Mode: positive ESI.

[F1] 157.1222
• 55.0548 → 7270 C4H7+ (loss of C5H10O2);
• 57.0704 → 1839 C4H9+ (loss of C5H8O2);
• 69.0703 → 9999 C5H9+ (loss of C4H8O2);
• 79.0545 → 936 C6H7+ (loss of C3H10O2);
• 81.0702 → 2129 C6H9+ (loss of C3H8O2);
• 83.0493 → 1979 C5H7O+ (loss of C4H10O);
• 83.0857 → 8979 C6H11+ (loss of C3H6O2);
• 93.0701 → 3296 C7H9+ (loss of C2H8O2);
• 97.0648 → 3078 C6H9O+ (loss of C3H8O);
• 97.1012 → 4536 C7H13+ (loss of C2H4O2);
• 111.0805 → 2241 C7H11O+ (loss of C2H6O);
• 121.1013 → 1692;
• 139.0756 → 1669;
• 139.1119 → 2062 C9H15O+ (loss of H2O)
Assignment: Ion C9H17O2+, likely [M+H]+ of C9H16O2; structure open. Likely class: Lactones. Elutes at 0.2 min.
Ranked candidates for C9H16O2 [M+H]+: Hept-trans-2-en-1-yl acetate, CCCCC=CCOC(C)=O: 0.07 | hex-2-en-1-yl propanoate, CCCC=CCOC(=O)CC: 0.06 | Delta-nonalactone, CCCCC1CCCC(=O)O1: 0.04 | Allyl hexanoate, C=CCOC(=O)CCCCC: 0.03 | something else: 0.80

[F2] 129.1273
• 55.0183 → 393;
• 55.0548 → 4628 C4H7+ (loss of C4H10O);
• 67.0548 → 407 C5H7+ (loss of C3H10O);
• 69.0703 → 9999 C5H9+ (loss of C3H8O);
• 71.0496 → 763 C4H7O+ (loss of C4H10);
• 83.0493 → 1804;
• 83.0857 → 3364 C6H11+ (loss of C2H6O);
• 84.0447 → 1396;
• 93.0703 → 304;
• 101.0598 → 357;
• 111.0445 → 306;
• 111.0806 → 1389
Assignment: Ion C8H17O+, likely [M+H]+ of C8H16O; structure open. Elutes at 0.2 min.
Ranked candidates for C8H16O [M+H]+: 1-Octen-3-ol, C=CC(O)CCCCC: 0.11 | 3,4-dimethylhexanal, CCC(C)C(C)CC=O: 0.03 | something else: 0.86

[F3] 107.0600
• 53.0392 → 375;
• 66.0342 → 5673 C4H4N+ (loss of C2H3N);
• 67.0295 → 9999 C3H3N2+ (loss of C3H4);
• 79.0545 → 8969;
• 80.0497 → 495 C5H6N+ (loss of HCN);
• 91.0292 → 394;
• 91.0543 → 576;
• 95.0492 → 846;
• 107.0603 → 1310 C6H7N2+ precursor
Assignment: Ion formula C6H7N2+; adduct and structure open. Elutes at 0.2 min.

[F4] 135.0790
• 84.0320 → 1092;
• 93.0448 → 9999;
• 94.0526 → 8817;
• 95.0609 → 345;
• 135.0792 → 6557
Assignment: Not annotated. Elutes at 0.2 min.

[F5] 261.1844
• 57.0703 → 2475 C4H9+;
• 81.0700 → 255 C6H9+ (loss of C11H16O2);
• 95.0857 → 981 C7H11+ (loss of C10H14O2);
• 107.0855 → 293 C8H11+ (loss of C9H14O2);
• 109.1015 → 313 C8H13+ (loss of C9H12O2);
• 116.8448 → 316;
• 149.0230 → 1015;
• 149.1329 → 286 C11H17+ (loss of C6H8O2);
• 205.1230 → 1146 C13H17O2+ (loss of C4H8);
• 261.1848 → 9999 C17H25O2+ precursor
Assignment: Ion formula C17H25O2+; adduct and structure open. Elutes at 0.3 min.
Ranked candidates for C17H24O2 [M+H]+: 1-(3,5-ditert-butyl-4-hydroxyphenyl)prop-2-en-1-one, C=CC(=O)c1cc(C(C)(C)C)c(O)c(C(C)(C)C)c1: 0.08 | 6,8-ditert-butyl-3,4-dihydrochromen-2-one, CC(C)(C)c1cc2c(c(C(C)(C)C)c1)OC(=O)CC2: 0.03 | CC(=O)c1cc(C(C)(C)C)c(C=O)c(C(C)(C)C)c1 (in silico): 0.03 | something else: 0.86

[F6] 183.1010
• 93.0699 → 3249 C7H9+ (loss of C3H6O3);
• 95.0493 → 7197 C6H7O+ (loss of C4H8O2);
• 95.0857 → 4726 C7H11+ (loss of C3H4O3);
• 97.0651 → 2998 C6H9O+ (loss of C4H6O2);
• 99.0444 → 3462 C5H7O2+ (loss of C5H8O);
• 109.1015 → 3408 C8H13+ (loss of C2H2O3);
• 123.0443 → 9999 C7H7O2+ (loss of C3H8O);
• 123.0804 → 4907;
• 125.0598 → 6376 C7H9O2+ (loss of C3H6O);
• 137.0964 → 4689 C9H13O+ (loss of CH2O2);
• 140.0469 → 2724 C7H8O3+•;
• 165.0912 → 5663 C10H13O2+ (loss of H2O);
• 165.9780 → 3288;
• 183.1017 → 2885 C10H15O3+ precursor
Assignment: Ion formula C10H15O3+; adduct and structure open. Elutes at 0.3 min.

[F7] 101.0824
• 55.0548 → 4519;
• 59.0496 → 1326;
• 59.0609 → 8583 C2H7N2+ (loss of CH2N2);
• 60.0561 → 9999;
• 83.0494 → 1599;
• 83.0857 → 356;
• 101.0823 → 1449 C3H9N4+ precursor
Assignment: Ion formula C3H9N4+; adduct and structure open. Elutes at 0.4 min.

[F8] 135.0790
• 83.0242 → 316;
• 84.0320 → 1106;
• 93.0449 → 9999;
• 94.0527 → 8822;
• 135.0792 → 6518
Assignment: Not annotated. Elutes at 0.4 min.

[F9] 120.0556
• 52.0188 → 451 C3H2N+ (loss of C3H4N2);
• 66.0342 → 224 C4H4N+ (loss of C2H2N2);
• 68.0499 → 945;
• 79.0294 → 4538 C4H3N2+ (loss of C2H3N);
• 91.0544 → 192;
• 93.0449 → 2612 C5H5N2+ (loss of HCN);
• 120.0558 → 9999 C6H6N3+ precursor
Assignment: Ion formula C6H6N3+; adduct and structure open. Elutes at 0.4 min.

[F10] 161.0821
• 54.0344 → 1032 C3H4N+ (loss of C5H5N3);
• 68.0499 → 3386 C4H6N+ (loss of C4H3N3);
• 69.0451 → 778 C3H5N2+ (loss of C5H4N2);
• 79.0293 → 1251 C4H3N2+ (loss of C4H6N2);
• 92.0496 → 1027 C6H6N+ (loss of C2H3N3);
• 93.0449 → 6244 C5H5N2+ (loss of C3H4N2);
• 95.0605 → 1957 C5H7N2+ (loss of C3H2N2);
• 96.0445 → 2607;
• 111.0554 → 942;
• 119.0605 → 2180 C7H7N2+ (loss of CH2N2);
• 120.0557 → 9042 C6H6N3+ (loss of C2H3N);
• 121.0638 → 2651 C6H7N3+•;
• 134.0713 → 1861 C7H8N3+ (loss of HCN);
• 161.0824 → 9999 C8H9N4+ precursor
Assignment: Ion formula C8H9N4+; adduct and structure open. Elutes at 0.4 min.

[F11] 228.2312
• 57.0704 → 645 C4H9+ (loss of C10H21NO);
• 69.0703 → 1528 C5H9+ (loss of C9H21NO);
• 71.0858 → 665 C5H11+ (loss of C9H19NO);
• 83.0858 → 840 C6H11+ (loss of C8H19NO);
• 95.0856 → 456 C7H11+ (loss of C7H19NO);
• 97.1011 → 687 C7H13+ (loss of C7H17NO);
• 109.1014 → 846 C8H13+ (loss of C6H17NO);
• 119.1501 → 420;
• 121.1011 → 630;
• 145.1015 → 636;
• 159.1172 → 612;
• 173.1327 → 1393;
• 185.1328 → 559;
• 228.2322 → 9999 C14H30NO+ precursor
Assignment: Ion formula C14H30NO+; adduct and structure open. Elutes at 0.5 min.

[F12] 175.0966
• 69.0703 → 2766 C5H9+ (loss of C3H6O4);
• 83.0858 → 1495 C6H11+ (loss of C2H4O4);
• 97.0649 → 7514 C6H9O+ (loss of C2H6O3);
• 99.0442 → 2939 C5H7O2+ (loss of C3H8O2);
• 101.0598 → 2124 C5H9O2+ (loss of C3H6O2);
• 111.0806 → 7333 C7H11O+ (loss of CH2O2 + H2O);
• 115.0754 → 9999 C6H11O2+ (loss of C2H4O2);
• 125.0025 → 2925;
• 127.0754 → 1532 C7H11O2+ (loss of CH4O2);
• 129.0548 → 2761 C6H9O3+ (loss of C2H6O);
• 129.0912 → 2304 C7H13O2+ (loss of CH2O2);
• 139.0755 → 9023 C8H11O2+ (loss of 2 H2O);
• 151.9377 → 1647;
• 157.0862 → 4526 C8H13O3+ (loss of H2O)
Assignment: Ion C8H15O4+, likely [M+H]+ of C8H14O4; structure open. Elutes at 0.5 min.

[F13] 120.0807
• 55.0548 → 254 C4H7+ (loss of C4H3N);
• 56.9653 → 936;
• 79.0180 → 209;
• 79.0545 → 204 C6H7+ (loss of C2H3N);
• 84.9599 → 499;
• 88.0233 → 232;
• 91.0543 → 576 C7H7+ (loss of CH3N);
• 93.0445 → 155;
• 93.0699 → 1127 C7H9+ (loss of HCN);
• 95.0492 → 214;
• 97.0077 → 948;
• 102.0914 → 456;
• 103.0543 → 2337 C8H7+ (loss of NH3);
• 120.0808 → 9999 C8H10N+ precursor
Assignment: Ion formula C8H10N+; adduct and structure open. Elutes at 0.6 min.

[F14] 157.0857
• 69.0703 → 4738 C5H9+ (loss of C3H4O3);
• 71.0495 → 3720 C4H7O+ (loss of C4H6O2);
• 93.0700 → 2351 C7H9+ (loss of CH2O2 + H2O);
• 97.0078 → 2168;
• 97.0285 → 9999 C5H5O2+ (loss of C3H8O);
• 97.0649 → 9979 C6H9O+ (loss of C2H4O2);
• 99.0441 → 8402 C5H7O2+ (loss of C3H6O);
• 106.9921 → 2334;
• 111.0442 → 2352 C6H7O2+ (loss of C2H6O);
• 111.0806 → 7421 C7H11O+ (loss of CH2O2);
• 115.0755 → 2149 C6H11O2+ (loss of C2H2O);
• 125.0026 → 6191;
• 139.0755 → 5478 C8H11O2+ (loss of H2O);
• 157.0848 → 2822 C8H13O3+ precursor
Assignment: Ion formula C8H13O3+; adduct and structure open. May be an in-source fragment of F12. Elutes at 0.6 min.

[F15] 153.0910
• 56.9653 → 899;
• 59.0497 → 1203 C3H7O+ (loss of C6H6O);
• 79.0545 → 803 C6H7+ (loss of C3H6O2);
• 83.0494 → 912 C5H7O+ (loss of C4H6O);
• 93.0699 → 1357 C7H9+ (loss of C2H4O2);
• 95.0492 → 9999 C6H7O+ (loss of C3H6O);
• 107.0492 → 839 C7H7O+ (loss of C2H6O);
• 107.0856 → 1111 C8H11+ (loss of CH2O2);
• 109.0649 → 1310 C7H9O+ (loss of C2H4O);
• 111.0442 → 3388 C6H7O2+ (loss of C3H6);
• 111.0805 → 3945 C7H11O+ (loss of C2H2O);
• 125.0599 → 2289 C7H9O2+ (loss of C2H4);
• 135.0805 → 825;
• 153.0912 → 1700 C9H13O2+ precursor
Assignment: Ion formula C9H13O2+; adduct and structure open. Elutes at 0.6 min.

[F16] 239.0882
• 81.0700 → 189 C6H9+ (loss of C4H7NaO5);
• 89.0598 → 4443 C4H9O2+ (loss of C6H7NaO3);
• 95.0491 → 240 C6H7O+ (loss of C4H9NaO4);
• 111.0804 → 157;
• 133.0860 → 1590;
• 175.0279 → 226;
• 177.1120 → 184;
• 179.0681 → 2583 C8H12NaO3+ (loss of C2H4O2);
• 181.0474 → 637 C7H10NaO4+ (loss of C3H6O);
• 189.0436 → 200;
• 195.1225 → 169;
• 215.0592 → 171;
• 221.0775 → 801 C10H14NaO4+ (loss of H2O);
• 239.0890 → 9999 C10H16NaO5+ precursor
Assignment: Ion C10H16NaO5+, likely [M+Na]+ of C10H16O5; structure open. Elutes at 0.6 min.

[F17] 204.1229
• 81.0701 → 3642 C6H9+ (loss of C3H9NO4);
• 95.0855 → 911;
• 97.0649 → 640;
• 99.0805 → 1470;
• 109.0649 → 4423;
• 113.0962 → 451;
• 123.0806 → 1800;
• 127.0754 → 3056 C7H11O2+ (loss of C2H7NO2);
• 132.1019 → 397;
• 141.0910 → 9999 C8H13O2+ (loss of CH5NO2);
• 151.0753 → 1543 C9H11O2+ (loss of 2 H2O + NH3);
• 155.1068 → 496;
• 169.0861 → 7328 C9H13O3+ (loss of H2O + NH3);
• 187.0966 → 3364 C9H15O4+ (loss of NH3)
Assignment: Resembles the [M+NH4]+ spectrum of gamma-Octanolactone (CCCCC1CCC(=O)O1, m/z 160.1332); the precursor differs by +CO2. That gives C9H14O4 ([M+NH4]+). Treat the relationship as a lead only. Elutes at 0.6 min.

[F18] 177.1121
• 58.0657 → 435;
• 81.0701 → 644 C6H9+ (loss of C2H8O4);
• 95.0856 → 734 C7H11+ (loss of CH6O4);
• 97.0649 → 9999 C6H9O+ (loss of C2H8O3);
• 113.0598 → 314;
• 119.0493 → 1160;
• 123.0805 → 1020;
• 128.9508 → 1038;
• 135.9455 → 503;
• 141.0549 → 366;
• 141.0911 → 7074 C8H13O2+ (loss of 2 H2O);
• 146.9614 → 762;
• 153.9560 → 361;
• 159.0656 → 309
Assignment: Ion C8H17O4+, likely [M+H]+ of C8H16O4; structure open. Elutes at 0.7 min.
Ranked candidates for C8H16O4 [M+H]+: CC(O)C1(O)CCC(O)OC1C (in silico): 0.18 | 2,3-Dihydropyrenophorolic acid, CC(O)CCC(O)CCC(=O)O: 0.04 | something else: 0.78

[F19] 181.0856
• 56.9653 → 2308;
• 93.0701 → 3245 C7H9+ (loss of C3H4O3);
• 95.0493 → 3738 C6H7O+ (loss of C4H6O2);
• 99.0442 → 5936 C5H7O2+ (loss of C5H6O);
• 107.0857 → 2915 C8H11+ (loss of C2H2O3);
• 111.9685 → 4758;
• 121.0650 → 6036 C8H9O+ (loss of C2H4O2);
• 123.0440 → 2828 C7H7O2+ (loss of C3H6O);
• 129.9791 → 2578;
• 135.0805 → 9999;
• 137.0600 → 4156 C8H9O2+ (loss of C2H4O);
• 139.0754 → 2979 C8H11O2+ (loss of C2H2O);
• 163.0755 → 6143 C10H11O2+ (loss of H2O);
• 181.0859 → 7152 C10H13O3+ precursor
Assignment: Ion formula C10H13O3+; adduct and structure open. Elutes at 0.7 min.

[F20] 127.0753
• 56.9653 → 622;
• 57.0340 → 1081 C3H5O+ (loss of C4H6O);
• 67.0546 → 813 C5H7+ (loss of C2H4O2);
• 71.0495 → 1274 C4H7O+ (loss of C3H4O);
• 79.0545 → 2335 C6H7+ (loss of CH4O2);
• 81.0337 → 1346 C5H5O+ (loss of C2H6O);
• 81.0701 → 9999 C6H9+ (loss of CH2O2);
• 83.0494 → 1251 C5H7O+ (loss of C2H4O);
• 84.9599 → 2220;
• 85.0286 → 9027 C4H5O2+ (loss of C3H6);
• 85.0650 → 2243 C5H9O+ (loss of C2H2O);
• 99.0805 → 3073 C6H11O+ (loss of CO);
• 109.0649 → 3122 C7H9O+ (loss of H2O);
• 127.0754 → 5082 C7H11O2+ precursor
Assignment: Ion formula C7H11O2+; adduct and structure open. Possibly an in-source product of F17. Elutes at 0.7 min.

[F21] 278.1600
• 57.0704 → 2610 C4H9+;
• 95.0492 → 1528 C6H7O+ (loss of C6H17NO5);
• 109.0651 → 787 C7H9O+ (loss of C5H15NO5);
• 123.0439 → 4016 C7H7O2+ (loss of C5H17NO4);
• 123.0802 → 833;
• 149.0235 → 9999 C8H5O3+ (loss of C4H19NO3);
• 165.0907 → 1452 C10H13O2+ (loss of C2H11NO4);
• 189.0436 → 1344;
• 207.1019 → 2274 C12H15O3+ (loss of H9NO3);
• 215.0229 → 1544;
• 215.0596 → 2435;
• 225.1131 → 2688 C12H17O4+ (loss of 2 H2O + NH3);
• 233.0694 → 834;
• 243.1220 → 1706 C12H19O5+ (loss of H2O + NH3)
Assignment: Ion C12H24NO6+, likely [M+NH4]+ of C12H20O6; structure open. Elutes at 0.7 min.

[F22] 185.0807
• 81.0701 → 7441 C6H9+ (loss of C3H4O4);
• 95.0856 → 2333 C7H11+ (loss of C2H2O4);
• 97.0649 → 1147 C6H9O+ (loss of C3H4O3);
• 99.0805 → 4899 C6H11O+ (loss of C3H2O3);
• 109.0649 → 4226 C7H9O+ (loss of C2H4O3);
• 123.0805 → 4685;
• 126.0915 → 1058;
• 127.0755 → 3701 C7H11O2+ (loss of C2H2O2);
• 141.0910 → 9999 C8H13O2+ (loss of CO2);
• 144.0256 → 1649;
• 151.0755 → 2013;
• 153.0309 → 3796;
• 163.9402 → 975;
• 169.0862 → 2683
Assignment: Ion formula C9H13O4+; adduct and structure open. Elutes at 0.8 min.

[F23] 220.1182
• 85.0287 → 771 C4H5O2+ (loss of C5H13NO3);
• 90.9767 → 1482;
• 97.0648 → 696 C6H9O+ (loss of C3H9NO4);
• 109.0649 → 781 C7H9O+ (loss of C2H9NO4);
• 121.0648 → 1575 C8H9O+ (loss of CH9NO4);
• 125.0598 → 2409 C7H9O2+ (loss of C2H9NO3);
• 139.0753 → 2605 C8H11O2+ (loss of CH7NO3);
• 143.0704 → 2457 C7H11O3+ (loss of C2H7NO2);
• 149.0598 → 2417 C9H9O2+ (loss of H9NO3);
• 155.1063 → 901;
• 167.0706 → 3735 C9H11O3+ (loss of 2 H2O + NH3);
• 185.0809 → 9999 C9H13O4+ (loss of H2O + NH3);
• 191.0588 → 857;
• 203.0914 → 2214 C9H15O5+ (loss of NH3)
Assignment: Ion formula C9H18NO5+; adduct and structure open. Elutes at 0.8 min.

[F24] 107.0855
• 56.9653 → 1142;
• 65.0391 → 792 C5H5+ (loss of C3H6);
• 67.0546 → 873 C5H7+ (loss of C3H4);
• 79.0545 → 9032 C6H7+ (loss of C2H4);
• 87.0042 → 538;
• 91.0544 → 9999 C7H7+ (loss of CH4);
• 95.0493 → 1040;
• 97.0078 → 421;
• 105.0700 → 4741;
• 107.0857 → 9364 C8H11+ precursor
Assignment: Ion formula C8H11+; adduct and structure open. Elutes at 0.9 min.
Ranked candidates for C8H12O [M+H-H2O]+: 2,5-dimethylcyclohexa-2,4-dien-1-ol, CC1=CC=C(C)C(O)C1: 0.07 | 1,5-dimethylcyclohexa-2,4-dien-1-ol, CC1=CC=CC(C)(O)C1: 0.06 | 1,4-dimethylcyclohexa-2,4-dien-1-ol, CC1=CCC(C)(O)C=C1: 0.05 | something else: 0.82

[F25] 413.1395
• 88.0219 → 166;
• 130.9571 → 197;
• 140.0684 → 934;
• 183.0991 → 441 C8H16NaO3+;
• 185.0423 → 244 C6H10NaO5+;
• 189.0533 → 270 C9H10NaO3+;
• 225.1092 → 349 C10H18NaO4+ (loss of C7H8O6);
• 250.0813 → 859 C11H15NaO5+•;
• 251.0889 → 1523 C11H16NaO5+ (loss of C6H10O5);
• 253.1041 → 324 C11H18NaO5+ (loss of C6H8O5);
• 339.1530 → 220;
• 413.1421 → 9999 C17H26NaO10+ precursor
Assignment: Ion C17H26NaO10+, likely [M+Na]+ of C17H26O10; structure open. Elutes at 0.9 min.
Ranked candidates for C17H26O10 [M+Na]+: COc1cc(CC(O)CO)cc(OC)c1OC1OC(CO)C(O)C(O)C1O: 0.48 | something else: 0.52

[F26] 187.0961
• 81.0701 → 6860 C6H9+ (loss of C3H6O4);
• 95.0856 → 2334 C7H11+ (loss of C2H4O4);
• 99.0805 → 4777 C6H11O+ (loss of C3H4O3);
• 109.0649 → 4106 C7H9O+ (loss of C2H6O3);
• 118.0464 → 947;
• 123.0805 → 4272;
• 126.0914 → 1262;
• 127.0754 → 3801 C7H11O2+ (loss of C2H4O2);
• 141.0910 → 9999 C8H13O2+ (loss of CH2O2);
• 144.0255 → 1423;
• 146.0601 → 2722;
• 151.0756 → 2170 C9H11O2+ (loss of 2 H2O);
• 153.0309 → 3645;
• 169.0860 → 2868 C9H13O3+ (loss of H2O)
Assignment: Ion formula C9H15O4+; adduct and structure open. Elutes at 0.9 min.

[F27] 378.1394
• 85.0285 → 1371 C4H5O2+;
• 95.0492 → 367;
• 123.0441 → 1772 C7H7O2+;
• 137.0596 → 345;
• 140.0468 → 3386 C7H8O3+•;
• 155.0704 → 6689 C8H11O3+;
• 180.0864 → 726 C6H14NO5+ (loss of C9H10O5);
• 181.0505 → 1197 C9H9O4+ (loss of C6H15NO6);
• 181.0855 → 2946 C10H13O3+ (loss of C5H11NO7);
• 199.0601 → 9999 C9H11O5+ (loss of C6H13NO5);
• 199.0956 → 1594 C10H15O4+ (loss of C5H9NO6);
• 200.0631 → 309
Assignment: Glucosyringic acid, COc1cc(C(=O)O)cc(OC)c1OC1OC(CO)C(O)C(O)C1O or a close isomer (C15H20O10, [M+NH4]+). Elutes at 1.0 min.
Ranked candidates for C15H20O10 [M+NH4]+: Glucosyringic acid, COc1cc(C(=O)O)cc(OC)c1OC1OC(CO)C(O)C(O)C1O: 0.35 | Benzoic acid + 1O, 2MeO, O-Hex, COc1cc(C(=O)OC2OC(CO)C(O)C(O)C2O)cc(OC)c1O: 0.18 | something else: 0.47

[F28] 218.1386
• 95.0492 → 4267 C6H7O+ (loss of C4H13NO3);
• 97.0648 → 2175 C6H9O+ (loss of C4H11NO3);
• 99.0442 → 3086 C5H7O2+ (loss of C5H13NO2);
• 111.0804 → 3195 C7H11O+ (loss of C3H9NO3);
• 119.0857 → 2088 C9H11+ (loss of CH9NO4);
• 123.0808 → 3496;
• 141.0912 → 1992 C8H13O2+ (loss of C2H7NO2);
• 147.0804 → 2098 C10H11O+ (loss of H9NO3);
• 159.1014 → 2131 C8H15O3+ (loss of C2H5NO);
• 165.0912 → 4270 C10H13O2+ (loss of 2 H2O + NH3);
• 172.1335 → 3210 C9H18NO2+ (loss of CH2O2);
• 172.9528 → 3532;
• 183.1018 → 9999 C10H15O3+ (loss of H2O + NH3);
• 194.9436 → 5698
Assignment: Ion formula C10H20NO4+; adduct and structure open. Elutes at 1.0 min.

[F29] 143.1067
• 55.0548 → 1323 C4H7+ (loss of C4H8O2);
• 57.0704 → 1140 C4H9+ (loss of C4H6O2);
• 69.0339 → 815 C4H5O+ (loss of C4H10O);
• 71.0495 → 9999 C4H7O+ (loss of C4H8O);
• 73.0651 → 1452 C4H9O+ (loss of C4H6O);
• 81.0701 → 500 C6H9+ (loss of C2H6O2);
• 83.0493 → 958 C5H7O+ (loss of C3H8O);
• 83.0857 → 1224 C6H11+ (loss of C2H4O2);
• 84.9599 → 2832;
• 85.0649 → 5634 C5H9O+ (loss of C3H6O);
• 97.1012 → 2466 C7H13+ (loss of CH2O2);
• 107.0856 → 5800 C8H11+ (loss of 2 H2O);
• 125.0962 → 4196;
• 143.1068 → 1549 C8H15O2+ precursor
Assignment: Ion formula C8H15O2+; adduct and structure open. Elutes at 1.0 min.

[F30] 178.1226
• 58.0656 → 1848 C3H8N+ (loss of C8H8O);
• 59.0735 → 177;
• 91.0543 → 1240 C7H7+ (loss of C4H9NO);
• 99.0805 → 185;
• 118.0463 → 255;
• 119.0492 → 4892 C8H7O+ (loss of C3H9N);
• 142.0946 → 202;
• 178.1227 → 9999 C11H16NO+ precursor
Assignment: Ion formula C11H16NO+; adduct and structure open. Elutes at 1.0 min.
Ranked candidates for C11H16NO [M]+: (3-formylphenyl)methyl-trimethylazanium, C[N+](C)(C)Cc1cccc(C=O)c1: 0.30 | (2-formylphenyl)methyl-trimethylazanium, C[N+](C)(C)Cc1ccccc1C=O: 0.27 | trimethyl(phenacyl)azanium, C[N+](C)(C)CC(=O)c1ccccc1: 0.16 | (4-formylphenyl)methyl-trimethylazanium, C[N+](C)(C)Cc1ccc(C=O)cc1: 0.04 | something else: 0.23

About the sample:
Organism or sample type: Homo sapiens
Instrument: Q Exactive
Study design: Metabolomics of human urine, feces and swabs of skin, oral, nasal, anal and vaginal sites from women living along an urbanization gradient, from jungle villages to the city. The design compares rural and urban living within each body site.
Material: arm skin
Extract: ethanol-water (9:1)
Method: C18 positive ESI, Q Exactive
Clinical group: healthy
Study: Amerindians UrbanizationGradient
